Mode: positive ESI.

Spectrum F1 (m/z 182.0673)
- >30%: 182.0672 [precursor]
- 10-30%: 121.0649	154.0723 [C5H8N5O+]
- <10%: 98.0352 [C3H4N3O+]	112.0508 [C4H6N3O+]	122.0602	127.0615 [C4H7N4O+]	136.0757	137.0457 [C5H5N4O+]	139.0614 [C5H7N4O+]	164.0700	165.0409 [C6H5N4O2+]	167.0436 [C5H5N5O2+•]	169.0354
Result: Likely formula C6H7N5O2 ([M+H]+, ion C6H8N5O2+). Likely class: Imidazopyrimidines. Confidence 0.98. Observed at 4.1 min.

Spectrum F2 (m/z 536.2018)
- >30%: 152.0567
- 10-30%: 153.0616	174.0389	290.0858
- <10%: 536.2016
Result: No annotation. Observed at 4.2 min.

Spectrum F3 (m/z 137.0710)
- >30%: 93.0452 [C5H5N2+]	93.0703
- 10-30%: 97.0653 [C6H9O+]	111.0443	121.0396 [C6H5N2O+]	122.0508
- <10%: 79.0548 [C6H7+]	83.0497 [C5H7O+]	91.0547	95.0496 [C6H7O+]	97.0481	121.0478	121.0648	121.0761
Result: Ion formula C7H9N2O+; adduct and structure open. Confidence 0.99. Observed at 4.3 min.

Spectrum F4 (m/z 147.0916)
- >30%: 130.0652 [C9H8N+]	147.0916 [precursor]
- 10-30%: 87.1002	119.0528
- <10%: 86.0970	118.0655 [C8H8N+]	132.0682
Result: Likely formula C9H10N2 ([M+H]+, ion C9H11N2+). Confidence 0.93. Observed at 4.4 min.
Candidates for C9H10N2 [M+H]+, with the chance of each: (1H-Indol-3-yl)methanamine, NCc1c[nH]c2ccccc12 (0.25); not listed (0.75)

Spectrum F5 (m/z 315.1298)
- >30%: 154.0499 [C7H8NO3+]	172.0604 [C7H10NO4+]
- 10-30%: 101.0239 [C4H5O3+]	126.0552 [C6H8NO2+]	127.0504 [C5H7N2O2+]	297.1193 [C12H17N4O5+]
- <10%: 72.0451 [C3H6NO+]	100.0396 [C4H6NO2+]	115.0506 [C4H7N2O2+]	130.0500 [C5H8NO3+]	144.0770 [C5H10N3O2+]	198.0876 [C8H12N3O3+]	215.1133 [C8H15N4O3+]
Result: Likely formula C12H18N4O6 ([M+H]+, ion C12H19N4O6+). Confidence 0.89. Observed at 4.6 min.

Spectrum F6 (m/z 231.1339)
- >30%: 84.0450 [C4H6NO+]	126.0552 [C6H8NO2+]
- 10-30%: 86.0970 [C5H12N+]
Result: Ion formula C10H19N2O4+; adduct and structure open. Confidence 0.99. Observed at 4.7 min.

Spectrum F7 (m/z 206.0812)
- >30%: 122.0239 [C6H4NO2+]	188.0706 [C11H10NO2+]	206.0809 [precursor]
- 10-30%: 160.0756 [C10H10NO+]
- <10%: 94.0292 [C5H4NO+]	132.0807 [C9H10N+]
Result: Likely formula C11H11NO3 ([M+H]+, ion C11H12NO3+). Confidence 0.91. Observed at 4.7 min.
Candidates for C11H11NO3 [M+H]+, with the chance of each: C#CCCC(=O)Nc1c(O)cccc1O (in silico) (0.14); 3-[(4-hydroxyanilino)methylidene]oxolan-2-one, O=C1OCCC1=CNc1ccc(O)cc1 (0.05); not listed (0.81)

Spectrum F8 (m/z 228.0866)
- >30%: 126.0551 [C6H8NO2+]	168.0655 [C8H10NO3+]
- 10-30%: 98.0605 [C5H8NO+]	124.0395 [C6H6NO2+]	182.1539
- <10%: 70.0658 [C4H8N+]	100.0399 [C4H6NO2+]	109.1017 [C8H13+]	114.0916 [C6H12NO+]	123.1171	164.1436	165.1271	193.1216	228.0850 [precursor]
Result: Ion formula C10H14NO5+; adduct and structure open. Confidence 1.00. Observed at 4.8 min.

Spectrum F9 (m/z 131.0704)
- >30%: 95.0497 [C6H7O+]	113.0600 [C6H9O2+]	125.9612
- 10-30%: 71.0498 [C4H7O+]	71.9300	85.0290 [C4H5O2+]	85.0653 [C5H9O+]	107.9508	131.0701 [precursor]
- <10%: 88.0221	89.9068	103.0545	114.0134	114.0917
Result: Likely formula C6H10O3 ([M+H]+, ion C6H11O3+). Confidence 0.93. Observed at 4.9 min.

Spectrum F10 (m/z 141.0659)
- >30%: 70.0658 [C4H8N+]	113.0713 [C5H9N2O+]	141.0659 [precursor]
- 10-30%: 72.0450 [C3H6NO+]	81.0341 [C5H5O+]	95.0497	97.0288 [C5H5O2+]	99.0445 [C5H7O2+]	123.0443
- <10%: 71.0498 [C4H7O+]	95.0607 [C5H7N2+]	95.0860	111.0444	113.0600
Result: Ion formula C6H9N2O2+; adduct and structure open. Confidence 1.00. Observed at 4.9 min.

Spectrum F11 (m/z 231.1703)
- >30%: 72.0815 [C4H10N+]	84.0450 [C4H6NO+]	126.0551 [C6H8NO2+]
- 10-30%: 86.0970 [C5H12N+]
- <10%: 132.1020 [C6H14NO2+]	231.1701 [precursor]
Result: Likely formula C11H22N2O3 ([M+H]+, ion C11H23N2O3+). Likely class: Carboxylic acids and derivatives. Confidence 0.99. Observed at 4.9 min.

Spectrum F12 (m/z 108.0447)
- >30%: 80.0501 [C5H6N+]	108.0448 [precursor]
- <10%: 81.0341 [C5H5O+]	96.0449
Result: Ion formula C6H6NO+; adduct and structure open. Confidence 1.00. Observed at 5.0 min.

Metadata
Study organism: Streptomyces
Instrument: Q Exactive
Extract: methanol
Genotype: wild type
Medium: MYM
Title: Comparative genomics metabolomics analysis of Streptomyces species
